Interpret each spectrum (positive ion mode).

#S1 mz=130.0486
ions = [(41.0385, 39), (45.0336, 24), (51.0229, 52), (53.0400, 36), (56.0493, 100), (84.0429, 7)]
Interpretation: Ion formula C5H8NO3+; adduct and structure open. Likely class: Carboxylic acids and derivatives. tR 426 s. Energy setting: 20.
Peaks: 41.0385 C3H5+ loss of C2H3NO3 | 45.0336 C2H5O+ loss of C3H3NO2 | 51.0229 C4H3+ loss of CH5NO3 | 56.0493 C3H6N+ loss of C2H2O3 | 84.0429 C4H6NO+ loss of CH2O2

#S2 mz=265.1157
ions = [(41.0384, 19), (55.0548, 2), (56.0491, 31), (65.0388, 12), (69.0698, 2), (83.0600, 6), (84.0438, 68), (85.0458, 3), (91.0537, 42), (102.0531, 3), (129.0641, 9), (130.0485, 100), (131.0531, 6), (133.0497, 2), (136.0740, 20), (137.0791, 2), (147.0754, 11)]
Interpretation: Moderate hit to Phenylacetylglutamine, NC(=O)CCC(NC(=O)Cc1ccccc1)C(=O)O; C13H16N2O4 as [M+H]+. The formula is firmer than the structure. Compound class: Organic acids and derivatives / Carboxylic acids and derivatives. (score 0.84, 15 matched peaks). tR 426 s. Energy setting: 20.
Peaks: 41.0384 C3H5+ | 56.0491 C3H6N+ | 65.0388 C5H5+ | 83.0600 C4H7N2+ | 84.0438 C4H6NO+ | 91.0537 C7H7+ | 129.0641 C5H9N2O2+ | 130.0485 C5H8NO3+ | 136.0740 C8H10NO+

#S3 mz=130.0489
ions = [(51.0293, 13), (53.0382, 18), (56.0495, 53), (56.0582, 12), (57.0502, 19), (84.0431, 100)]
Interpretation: Ion formula C5H8NO3+; adduct and structure open. tR 427 s. Energy setting: 20.
Candidates for C5H7NO3 [M+H]+, with the chance of each: Pyroglutamic acid, O=C1CCC(C(=O)O)N1, p=24% | 4-Oxoproline, O=C1CNC(C(=O)O)C1, p=4% | something else, p=72%
Peaks: 53.0382 C4H5+ loss of CH3NO3 | 56.0495 C3H6N+ loss of C2H2O3 | 84.0431 C4H6NO+ loss of CH2O2

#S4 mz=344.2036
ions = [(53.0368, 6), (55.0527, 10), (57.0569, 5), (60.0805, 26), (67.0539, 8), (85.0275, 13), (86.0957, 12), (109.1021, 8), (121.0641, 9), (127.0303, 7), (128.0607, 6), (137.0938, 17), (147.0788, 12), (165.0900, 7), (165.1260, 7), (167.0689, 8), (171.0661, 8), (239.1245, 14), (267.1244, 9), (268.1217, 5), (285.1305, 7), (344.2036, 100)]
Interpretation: [M+H]+ of CAR 10:2;O2, C17H29NO6 (rule-based lipid annotation). The places of the oxygens and of any double bond are not determined. tR 428 s. Energy setting: 20.
Peaks: 60.0805 C3H10N+ | 67.0539 C5H7+ | 85.0275 C4H5O2+ | 86.0957 C5H12N+ | 121.0641 C8H9O+ | 128.0607 C10H8+• | 147.0788 C10H11O+ | 165.0900 C10H13O2+ | 165.1260 C11H17O+ | 167.0689 C9H11O3+ | 171.0661 C11H9NO+• | 285.1305 C14H21O6+ loss of C3H9N | 344.2036 precursor

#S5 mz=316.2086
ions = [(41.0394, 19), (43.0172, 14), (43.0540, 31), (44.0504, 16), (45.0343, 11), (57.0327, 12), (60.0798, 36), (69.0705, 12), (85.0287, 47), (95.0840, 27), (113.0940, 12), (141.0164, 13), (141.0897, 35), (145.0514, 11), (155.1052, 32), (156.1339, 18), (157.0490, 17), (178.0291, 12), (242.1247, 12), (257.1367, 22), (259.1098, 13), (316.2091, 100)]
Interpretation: Fragments are those of a acylcarnitine. Mass fits CAR 9:1;O, C16H29NO5, as [M+H]+. Only the carbons, unsaturation and extra oxygens of the chain are known. tR 428 s. Energy setting: 20.
Peaks: 43.0172 C2H3O+ | 43.0540 C3H7+ | 57.0327 C3H5O+ | 60.0798 C3H10N+ | 85.0287 C4H5O2+ | 95.0840 C7H11+ | 141.0164 C6H5O4+ | 141.0897 C8H13O2+ | 145.0514 C9H7NO+• | 155.1052 C9H15O2+ | 157.0490 C7H9O4+ | 257.1367 C13H21O5+ loss of C3H9N | 316.2091 precursor

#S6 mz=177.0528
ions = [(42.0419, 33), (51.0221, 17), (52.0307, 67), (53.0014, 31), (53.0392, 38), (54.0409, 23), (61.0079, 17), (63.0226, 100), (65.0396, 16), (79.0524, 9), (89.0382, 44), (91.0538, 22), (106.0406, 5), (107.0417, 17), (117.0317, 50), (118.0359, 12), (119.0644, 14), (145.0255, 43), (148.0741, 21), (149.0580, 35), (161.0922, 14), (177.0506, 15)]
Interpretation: Ion formula C10H9O3+; adduct and structure open. tR 428 s. Energy setting: 20.
Peaks: 51.0221 C4H3+ | 53.0014 C3HO+ | 63.0226 C5H3+ | 89.0382 C7H5+ loss of C3H4O3 | 91.0538 C7H7+ loss of C3H2O3 | 117.0317 C8H5O+ loss of C2H4O2 | 149.0580 C9H9O2+ loss of CO

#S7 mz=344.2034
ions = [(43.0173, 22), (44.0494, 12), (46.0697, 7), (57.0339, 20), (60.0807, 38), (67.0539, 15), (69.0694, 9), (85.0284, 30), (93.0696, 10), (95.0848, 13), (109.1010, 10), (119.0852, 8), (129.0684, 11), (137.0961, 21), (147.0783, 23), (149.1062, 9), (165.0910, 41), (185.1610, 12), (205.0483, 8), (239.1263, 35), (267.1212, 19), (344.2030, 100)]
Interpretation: Lipid: CAR 10:2;O2 (C17H29NO6, [M+H]+). Only the carbons, unsaturation and extra oxygens of the chain are known. tR 428 s. Energy setting: 20.
Peaks: 43.0173 C2H3O+ | 44.0494 C2H6N+ | 57.0339 C3H5O+ | 60.0807 C3H10N+ | 67.0539 C5H7+ | 69.0694 C5H9+ | 85.0284 C4H5O2+ | 93.0696 C7H9+ | 95.0848 C7H11+ | 109.1010 C8H13+ | 119.0852 C9H11+ | 129.0684 C10H9+ | 239.1263 C13H19O4+ | 267.1212 C14H19O5+ loss of C3H11NO | 344.2030 precursor

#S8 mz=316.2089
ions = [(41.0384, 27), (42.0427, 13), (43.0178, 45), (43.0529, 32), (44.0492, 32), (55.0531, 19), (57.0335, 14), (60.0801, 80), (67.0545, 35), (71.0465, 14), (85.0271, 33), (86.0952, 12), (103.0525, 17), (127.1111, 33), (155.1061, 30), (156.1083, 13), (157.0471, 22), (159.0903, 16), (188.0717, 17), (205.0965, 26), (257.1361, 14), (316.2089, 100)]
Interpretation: Lipid: CAR 9:1;O (C16H29NO5, [M+H]+). Only the carbons, unsaturation and extra oxygens of the chain are known. tR 429 s. Energy setting: 20.
Peaks: 41.0384 C3H5+ | 43.0178 C2H3O+ | 43.0529 C3H7+ | 44.0492 C2H6N+ | 55.0531 C4H7+ | 57.0335 C3H5O+ | 60.0801 C3H10N+ | 67.0545 C5H7+ | 85.0271 C4H5O2+ | 86.0952 C5H12N+ | 103.0525 C8H7+ | 127.1111 C8H15O+ | 155.1061 C9H15O2+ | 257.1361 C13H21O5+ loss of C3H9N | 316.2089 precursor

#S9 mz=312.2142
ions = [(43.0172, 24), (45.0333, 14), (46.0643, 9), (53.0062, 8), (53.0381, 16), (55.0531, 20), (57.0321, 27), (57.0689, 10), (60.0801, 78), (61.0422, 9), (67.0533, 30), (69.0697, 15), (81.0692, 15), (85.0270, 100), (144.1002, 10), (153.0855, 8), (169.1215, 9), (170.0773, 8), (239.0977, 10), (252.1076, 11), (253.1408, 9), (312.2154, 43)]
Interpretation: acylcarnitine; CAR 10:2; C17H29NO4; [M+H]+. The chain is known only by its carbons and double bonds. tR 429 s. Energy setting: 20.
Peaks: 43.0172 C2H3O+ | 45.0333 C2H5O+ | 46.0643 C2H8N+ | 53.0381 C4H5+ | 55.0531 C4H7+ | 57.0321 C3H5O+ | 57.0689 C4H9+ | 60.0801 C3H10N+ | 67.0533 C5H7+ | 69.0697 C5H9+ | 81.0692 C6H9+ | 85.0270 C4H5O2+ | 144.1002 C7H14NO2+ | 169.1215 C10H17O2+ | 253.1408 C14H21O4+ loss of C3H9N | 312.2154 precursor

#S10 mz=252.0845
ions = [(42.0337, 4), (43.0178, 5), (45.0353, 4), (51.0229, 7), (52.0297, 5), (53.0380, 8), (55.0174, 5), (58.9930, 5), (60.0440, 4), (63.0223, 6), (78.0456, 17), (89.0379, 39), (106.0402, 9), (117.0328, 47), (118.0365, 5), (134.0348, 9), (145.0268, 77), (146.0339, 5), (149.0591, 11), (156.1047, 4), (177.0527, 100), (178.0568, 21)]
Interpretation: Ion formula C12H14NO5+; adduct and structure open. tR 429 s. Energy setting: 20.
Peaks: 43.0178 C2H3O+ | 51.0229 C4H3+ | 53.0380 C4H5+ | 55.0174 C3H3O+ | 63.0223 C5H3+ | 78.0456 C6H6+• | 89.0379 C7H5+ | 117.0328 C8H5O+ | 145.0268 C9H5O2+ | 149.0591 C9H9O2+ | 177.0527 C10H9O3+ loss of C2H5NO2

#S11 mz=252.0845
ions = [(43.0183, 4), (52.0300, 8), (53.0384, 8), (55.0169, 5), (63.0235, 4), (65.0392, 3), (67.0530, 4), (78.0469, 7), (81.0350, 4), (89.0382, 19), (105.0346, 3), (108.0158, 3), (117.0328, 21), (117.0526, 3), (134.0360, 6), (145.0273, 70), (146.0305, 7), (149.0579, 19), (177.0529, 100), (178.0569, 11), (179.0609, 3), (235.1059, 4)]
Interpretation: Ion formula C12H14NO5+; adduct and structure open. tR 430 s. Energy setting: 20.
Peaks: 53.0384 C4H5+ | 55.0169 C3H3O+ | 89.0382 C7H5+ | 117.0328 C8H5O+ | 145.0273 C9H5O2+ | 149.0579 C9H9O2+ | 177.0529 C10H9O3+ loss of C2H5NO2

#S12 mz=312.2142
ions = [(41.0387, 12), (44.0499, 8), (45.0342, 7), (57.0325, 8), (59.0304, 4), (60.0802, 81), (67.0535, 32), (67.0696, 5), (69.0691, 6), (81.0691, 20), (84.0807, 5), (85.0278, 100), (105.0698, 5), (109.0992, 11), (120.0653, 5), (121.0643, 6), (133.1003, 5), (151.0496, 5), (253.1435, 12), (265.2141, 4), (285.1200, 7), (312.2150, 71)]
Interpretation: Ion formula C17H30NO4+; adduct and structure open. Likely class: Fatty Acyls. tR 430 s. Energy setting: 20.
Peaks: 41.0387 C3H5+ | 44.0499 C2H6N+ | 57.0325 C3H5O+ | 60.0802 C3H10N+ | 67.0535 C5H7+ | 69.0691 C5H9+ | 81.0691 C6H9+ | 84.0807 C5H10N+ | 85.0278 C4H5O2+ | 105.0698 C8H9+ | 120.0653 C4H10NO3+ | 121.0643 C8H9O+ | 133.1003 C10H13+ | 312.2150 precursor

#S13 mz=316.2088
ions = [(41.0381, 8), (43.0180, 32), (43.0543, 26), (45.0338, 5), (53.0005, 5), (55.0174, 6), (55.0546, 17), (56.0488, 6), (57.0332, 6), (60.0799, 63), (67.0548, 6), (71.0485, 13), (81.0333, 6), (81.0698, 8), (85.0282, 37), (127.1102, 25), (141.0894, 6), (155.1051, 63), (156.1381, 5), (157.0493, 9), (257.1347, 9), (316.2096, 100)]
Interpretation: acylcarnitine; CAR 9:1;O; C16H29NO5; [M+H]+. tR 431 s. Energy setting: 20.
Peaks: 41.0381 C3H5+ | 43.0180 C2H3O+ | 43.0543 C3H7+ | 45.0338 C2H5O+ | 55.0174 C3H3O+ | 55.0546 C4H7+ | 56.0488 C3H6N+ | 57.0332 C3H5O+ | 60.0799 C3H10N+ | 71.0485 C4H7O+ | 81.0333 C5H5O+ | 81.0698 C6H9+ | 85.0282 C4H5O2+ | 127.1102 C8H15O+ | 141.0894 C8H13O2+ | 155.1051 C9H15O2+ | 156.1381 C9H18NO+ | 157.0493 C7H9O4+ | 316.2096 precursor

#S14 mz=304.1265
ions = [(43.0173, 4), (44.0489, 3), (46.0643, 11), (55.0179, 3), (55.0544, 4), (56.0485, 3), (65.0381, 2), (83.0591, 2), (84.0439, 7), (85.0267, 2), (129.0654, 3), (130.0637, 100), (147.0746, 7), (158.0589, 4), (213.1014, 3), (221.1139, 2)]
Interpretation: C15H18N3O4+; most likely C15H17N3O4 as [M+H]+. No structure assigned. Likely class: Carboxylic acids and derivatives. tR 432 s. Energy setting: 20.
Candidates for C15H17N3O4 [M+H]+, with the chance of each: indol-3-ylacetylglutamine, NC(=O)CCC(NC(=O)Cc1c[nH]c2ccccc12)C(=O)O, p=20% | NC(=O)C(CCC(=O)O)NC(=O)Cc1c[nH]c2ccccc12 (in silico), p=3% | something else, p=77%
Peaks: 46.0643 C2H8N+ | 55.0544 C4H7+ | 84.0439 C4H6NO+ | 130.0637 C9H8N+ | 147.0746 C5H11N2O3+

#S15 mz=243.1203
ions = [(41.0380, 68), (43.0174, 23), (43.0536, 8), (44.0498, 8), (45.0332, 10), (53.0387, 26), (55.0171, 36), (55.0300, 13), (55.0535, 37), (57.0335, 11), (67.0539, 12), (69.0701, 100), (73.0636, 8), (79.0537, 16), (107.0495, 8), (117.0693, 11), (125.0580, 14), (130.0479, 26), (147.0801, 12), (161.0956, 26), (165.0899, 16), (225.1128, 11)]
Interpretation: C12H19O5+; most likely C12H18O5 as [M+H]+. No structure assigned. tR 432 s. Energy setting: 20.
Peaks: 41.0380 C3H5+ | 43.0174 C2H3O+ | 43.0536 C3H7+ | 45.0332 C2H5O+ | 53.0387 C4H5+ | 55.0171 C3H3O+ | 55.0535 C4H7+ | 57.0335 C3H5O+ | 67.0539 C5H7+ | 69.0701 C5H9+ | 73.0636 C4H9O+ | 79.0537 C6H7+ | 117.0693 C9H9+ | 125.0580 C7H9O2+ | 147.0801 C10H11O+ loss of C2H8O4 | 161.0956 C11H13O+ loss of CH6O4 | 165.0899 C10H13O2+ loss of C2H6O3

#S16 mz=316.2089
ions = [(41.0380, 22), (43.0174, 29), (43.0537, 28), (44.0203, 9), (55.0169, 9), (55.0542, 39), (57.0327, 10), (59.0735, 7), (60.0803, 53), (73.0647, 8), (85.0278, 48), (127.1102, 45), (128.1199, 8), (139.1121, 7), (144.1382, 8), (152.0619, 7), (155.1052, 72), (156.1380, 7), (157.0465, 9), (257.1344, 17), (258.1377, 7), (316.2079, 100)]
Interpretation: [M+H]+ of CAR 9:1;O, C16H29NO5 (rule-based lipid annotation). tR 433 s. Energy setting: 20.
Peaks: 41.0380 C3H5+ | 43.0174 C2H3O+ | 43.0537 C3H7+ | 55.0169 C3H3O+ | 55.0542 C4H7+ | 57.0327 C3H5O+ | 60.0803 C3H10N+ | 73.0647 C4H9O+ | 85.0278 C4H5O2+ | 127.1102 C8H15O+ | 144.1382 C8H18NO+ | 152.0619 C12H8+• | 155.1052 C9H15O2+ | 156.1380 C9H18NO+ | 316.2079 precursor

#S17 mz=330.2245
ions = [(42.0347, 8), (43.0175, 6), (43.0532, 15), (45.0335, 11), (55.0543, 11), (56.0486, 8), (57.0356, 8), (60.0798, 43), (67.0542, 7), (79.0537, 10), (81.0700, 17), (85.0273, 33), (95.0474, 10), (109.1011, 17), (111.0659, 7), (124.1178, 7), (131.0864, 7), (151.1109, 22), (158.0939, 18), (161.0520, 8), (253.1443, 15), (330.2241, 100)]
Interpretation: Level 3: CAR 10:1;O | C17H31NO5 | [M+H]+. tR 433 s. Energy setting: 20.
Peaks: 43.0175 C2H3O+ | 43.0532 C3H7+ | 45.0335 C2H5O+ | 55.0543 C4H7+ | 56.0486 C3H6N+ | 60.0798 C3H10N+ | 67.0542 C5H7+ | 79.0537 C6H7+ | 81.0700 C6H9+ | 85.0273 C4H5O2+ | 109.1011 C8H13+ | 151.1109 C10H15O+ | 330.2241 precursor

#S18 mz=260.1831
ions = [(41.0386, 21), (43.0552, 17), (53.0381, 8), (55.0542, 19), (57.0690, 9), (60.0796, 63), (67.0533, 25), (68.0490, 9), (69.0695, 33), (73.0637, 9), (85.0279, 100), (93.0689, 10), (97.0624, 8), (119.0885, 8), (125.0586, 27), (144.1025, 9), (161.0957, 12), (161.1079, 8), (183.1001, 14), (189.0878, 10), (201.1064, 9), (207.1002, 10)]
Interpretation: Ion formula C13H26NO4+; adduct and structure open. tR 433 s. Energy setting: 20.
Peaks: 41.0386 C3H5+ | 53.0381 C4H5+ | 55.0542 C4H7+ | 57.0690 C4H9+ | 60.0796 C3H10N+ | 67.0533 C5H7+ | 68.0490 C4H6N+ | 69.0695 C5H9+ | 73.0637 C4H9O+ | 85.0279 C4H5O2+ | 93.0689 C7H9+ | 125.0586 C7H9O2+ | 161.0957 C11H13O+ loss of C2H13NO3 | 183.1001 C10H15O3+ loss of C3H11NO

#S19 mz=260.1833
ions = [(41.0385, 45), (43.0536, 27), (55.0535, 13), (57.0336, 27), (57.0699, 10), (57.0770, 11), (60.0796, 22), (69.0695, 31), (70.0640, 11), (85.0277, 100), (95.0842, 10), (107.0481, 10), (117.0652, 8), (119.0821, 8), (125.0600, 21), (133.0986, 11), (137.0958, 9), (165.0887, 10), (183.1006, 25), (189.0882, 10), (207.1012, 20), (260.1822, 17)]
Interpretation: Ion formula C13H26NO4+; adduct and structure open. tR 434 s. Energy setting: 20.
Peaks: 41.0385 C3H5+ | 43.0536 C3H7+ | 55.0535 C4H7+ | 57.0336 C3H5O+ | 57.0699 C4H9+ | 60.0796 C3H10N+ | 69.0695 C5H9+ | 70.0640 C4H8N+ | 85.0277 C4H5O2+ | 95.0842 C7H11+ | 107.0481 C7H7O+ | 137.0958 C9H13O+ | 183.1006 C10H15O3+ loss of C3H11NO | 260.1822 precursor

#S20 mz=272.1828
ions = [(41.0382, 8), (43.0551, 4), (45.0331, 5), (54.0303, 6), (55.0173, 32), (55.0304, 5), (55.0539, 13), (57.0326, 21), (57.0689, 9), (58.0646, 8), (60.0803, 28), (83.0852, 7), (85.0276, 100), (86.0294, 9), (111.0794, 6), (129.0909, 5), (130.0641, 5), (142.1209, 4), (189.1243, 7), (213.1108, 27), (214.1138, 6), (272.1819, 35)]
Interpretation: [M+H]+ of CAR 7:1, C14H25NO4 (rule-based lipid annotation). Double-bond position and branching are not determined. tR 437 s. Energy setting: 20.
Peaks: 41.0382 C3H5+ | 45.0331 C2H5O+ | 55.0173 C3H3O+ | 55.0539 C4H7+ | 57.0326 C3H5O+ | 57.0689 C4H9+ | 58.0646 C3H8N+ | 60.0803 C3H10N+ | 83.0852 C6H11+ | 85.0276 C4H5O2+ | 111.0794 C7H11O+ | 129.0909 C7H13O2+ | 130.0641 C9H8N+ | 142.1209 C8H16NO+ | 213.1108 C11H17O4+ loss of C3H9N | 272.1819 precursor

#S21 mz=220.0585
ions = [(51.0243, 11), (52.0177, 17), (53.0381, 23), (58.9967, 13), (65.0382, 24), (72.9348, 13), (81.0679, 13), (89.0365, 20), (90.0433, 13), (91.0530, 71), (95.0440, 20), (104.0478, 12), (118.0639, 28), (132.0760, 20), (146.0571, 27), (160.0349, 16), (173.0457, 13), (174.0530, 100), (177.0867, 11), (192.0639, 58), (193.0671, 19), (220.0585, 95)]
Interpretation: Ion formula C11H10NO4+; adduct and structure open. tR 437 s. Energy setting: 20.
Candidates for C11H9NO4 [M+H]+, with the chance of each: 4-hydroxy-8-methoxyquinoline-2-carboxylic acid, COc1cccc2c(O)cc(C(=O)O)nc12, p=23% | something else, p=77%
Peaks: 52.0177 C3H2N+ | 53.0381 C4H5+ | 65.0382 C5H5+ | 91.0530 C7H7+ | 104.0478 C7H6N+ | 118.0639 C8H8N+ | 173.0457 C10H7NO2+• | 174.0530 C10H8NO2+ loss of CH2O2 | 192.0639 C10H10NO3+ loss of CO | 220.0585 precursor

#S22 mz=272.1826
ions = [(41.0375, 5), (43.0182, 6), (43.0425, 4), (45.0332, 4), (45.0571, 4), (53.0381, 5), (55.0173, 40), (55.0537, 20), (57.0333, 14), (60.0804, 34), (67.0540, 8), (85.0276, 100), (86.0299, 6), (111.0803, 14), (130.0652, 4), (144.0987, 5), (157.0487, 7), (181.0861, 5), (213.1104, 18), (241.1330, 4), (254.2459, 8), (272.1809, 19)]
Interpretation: Fragments are those of a acylcarnitine. Mass fits CAR 7:1, C14H25NO4, as [M+H]+. The chain is known only by its carbons and double bonds. tR 438 s. Energy setting: 20.
Peaks: 41.0375 C3H5+ | 43.0182 C2H3O+ | 45.0332 C2H5O+ | 53.0381 C4H5+ | 55.0173 C3H3O+ | 55.0537 C4H7+ | 57.0333 C3H5O+ | 60.0804 C3H10N+ | 67.0540 C5H7+ | 85.0276 C4H5O2+ | 111.0803 C7H11O+ | 157.0487 C7H9O4+ | 213.1104 C11H17O4+ loss of C3H9N | 272.1809 precursor

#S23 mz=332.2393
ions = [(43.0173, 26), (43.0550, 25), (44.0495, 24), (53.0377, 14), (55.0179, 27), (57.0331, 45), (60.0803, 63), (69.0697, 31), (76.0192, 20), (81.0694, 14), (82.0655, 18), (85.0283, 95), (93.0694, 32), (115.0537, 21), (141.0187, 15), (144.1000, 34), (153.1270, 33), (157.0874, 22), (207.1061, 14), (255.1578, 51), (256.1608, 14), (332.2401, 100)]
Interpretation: CAR 10:0;O, C17H33NO5, [M+H]+; acylcarnitine by its class-specific fragments. Only the carbons, unsaturation and extra oxygens of the chain are known. tR 438 s. Energy setting: 20.
Peaks: 43.0173 C2H3O+ | 44.0495 C2H6N+ | 53.0377 C4H5+ | 55.0179 C3H3O+ | 57.0331 C3H5O+ | 60.0803 C3H10N+ | 69.0697 C5H9+ | 81.0694 C6H9+ | 82.0655 C5H8N+ | 85.0283 C4H5O2+ | 93.0694 C7H9+ | 115.0537 C9H7+ | 144.1000 C7H14NO2+ | 153.1270 C10H17O+ | 157.0874 C11H11N+• | 255.1578 C14H23O4+ loss of C3H11NO | 332.2401 precursor

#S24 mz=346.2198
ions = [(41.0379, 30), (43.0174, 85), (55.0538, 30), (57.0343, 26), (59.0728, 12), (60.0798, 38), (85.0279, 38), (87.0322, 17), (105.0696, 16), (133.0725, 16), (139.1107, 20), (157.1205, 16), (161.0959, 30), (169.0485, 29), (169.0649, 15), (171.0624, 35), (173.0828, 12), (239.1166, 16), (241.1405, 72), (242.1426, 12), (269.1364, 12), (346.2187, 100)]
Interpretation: Lipid: CAR 10:1;O2 (C17H31NO6, [M+H]+). tR 438 s. Energy setting: 20.
Peaks: 41.0379 C3H5+ | 43.0174 C2H3O+ | 55.0538 C4H7+ | 60.0798 C3H10N+ | 85.0279 C4H5O2+ | 105.0696 C8H9+ | 139.1107 C9H15O+ | 157.1205 C9H17O2+ | 161.0959 C11H13O+ | 169.0485 C8H9O4+ | 173.0828 C11H11NO+• | 269.1364 C14H21O5+ loss of C3H11NO | 346.2187 precursor

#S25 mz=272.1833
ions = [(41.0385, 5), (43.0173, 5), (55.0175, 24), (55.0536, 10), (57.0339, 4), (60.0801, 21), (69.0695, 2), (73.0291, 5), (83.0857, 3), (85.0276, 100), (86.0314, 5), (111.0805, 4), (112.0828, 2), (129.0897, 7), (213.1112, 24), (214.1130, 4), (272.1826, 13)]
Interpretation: CAR 7:1, C14H25NO4, [M+H]+; acylcarnitine by its class-specific fragments. Double-bond position and branching are not determined. tR 438 s. Energy setting: 20.
Peaks: 41.0385 C3H5+ | 43.0173 C2H3O+ | 55.0175 C3H3O+ | 55.0536 C4H7+ | 57.0339 C3H5O+ | 60.0801 C3H10N+ | 85.0276 C4H5O2+ | 129.0897 C7H13O2+ | 213.1112 C11H17O4+ loss of C3H9N | 272.1826 precursor

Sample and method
Organism or sample type: Homo sapiens
Instrument: Bruker TIMS tof MS
Study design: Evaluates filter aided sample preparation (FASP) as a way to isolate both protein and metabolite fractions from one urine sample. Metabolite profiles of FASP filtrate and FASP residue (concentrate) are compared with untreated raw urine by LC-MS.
Material: urine
Extract: FASP residue (concentrate)
Sample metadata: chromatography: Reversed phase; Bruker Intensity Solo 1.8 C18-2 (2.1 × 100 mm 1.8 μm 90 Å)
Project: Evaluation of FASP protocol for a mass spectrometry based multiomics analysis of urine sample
